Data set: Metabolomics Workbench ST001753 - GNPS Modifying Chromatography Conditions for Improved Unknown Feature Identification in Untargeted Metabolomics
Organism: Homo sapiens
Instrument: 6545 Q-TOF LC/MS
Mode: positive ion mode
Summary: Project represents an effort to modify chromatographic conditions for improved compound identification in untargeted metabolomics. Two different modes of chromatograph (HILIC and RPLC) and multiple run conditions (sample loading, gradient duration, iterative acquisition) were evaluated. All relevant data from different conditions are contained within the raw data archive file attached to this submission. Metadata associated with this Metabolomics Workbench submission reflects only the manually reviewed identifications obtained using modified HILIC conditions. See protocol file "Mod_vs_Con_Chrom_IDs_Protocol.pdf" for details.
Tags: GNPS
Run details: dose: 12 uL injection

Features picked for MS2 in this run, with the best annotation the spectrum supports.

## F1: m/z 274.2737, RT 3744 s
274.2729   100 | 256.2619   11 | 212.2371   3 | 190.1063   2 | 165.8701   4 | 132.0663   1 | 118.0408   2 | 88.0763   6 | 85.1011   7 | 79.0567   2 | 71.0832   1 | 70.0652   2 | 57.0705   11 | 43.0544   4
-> The ion is C16H36NO2+. Class: Fatty Acyls.
Peaks: 43.0544 = C3H7+; 57.0705 = C4H9+; 85.1011 = C6H13+; 212.2371 = C14H30N+ (loss of C2H6O2); 256.2619 = C16H34NO+ (loss of H2O); 274.2729 = C16H36NO2+ (precursor)

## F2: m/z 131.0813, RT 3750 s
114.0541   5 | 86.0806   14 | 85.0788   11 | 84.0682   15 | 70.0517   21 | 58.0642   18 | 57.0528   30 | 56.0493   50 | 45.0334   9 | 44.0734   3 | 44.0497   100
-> Ion C5H11N2O2+, likely [M+H]+ of C5H10N2O2; structure open.
Ranked candidates for C5H10N2O2 [M+H]+: piperazine-2-carboxylic acid, O=C(O)C1CNCCN1 (46%); O=C(O)C1CCCNN1 (5%); none of these (49%)
Peaks: 44.0497 = C2H6N+ (loss of C3H5NO2); 45.0334 = C2H5O+ (loss of C3H6N2O); 56.0493 = C3H6N+ (loss of C2H5NO2); 58.0642 = C3H8N+ (loss of C2H3NO2); 114.0541 = C5H8NO2+ (loss of NH3)

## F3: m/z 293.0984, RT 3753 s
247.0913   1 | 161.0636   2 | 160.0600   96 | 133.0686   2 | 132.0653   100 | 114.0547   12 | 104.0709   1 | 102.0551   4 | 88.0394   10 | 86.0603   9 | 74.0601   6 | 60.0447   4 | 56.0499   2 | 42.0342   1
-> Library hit: EDTA; C10H16N2O8; [M+H]+; O=C(O)CN(CCN(CC(=O)O)CC(=O)O)CC(=O)O. Compound class: Organic acids and derivatives / Carboxylic acids and derivatives.
Peaks: 56.0499 = C3H6N+; 60.0447 = C2H6NO+; 74.0601 = C3H8NO+; 86.0603 = C4H8NO+; 88.0394 = C3H6NO2+; 102.0551 = C4H8NO2+; 104.0709 = C4H10NO2+; 114.0547 = C5H8NO2+; 132.0653 = C5H10NO3+; 160.0600 = C6H10NO4+; 247.0913 = C9H15N2O6+ (loss of CH2O2)
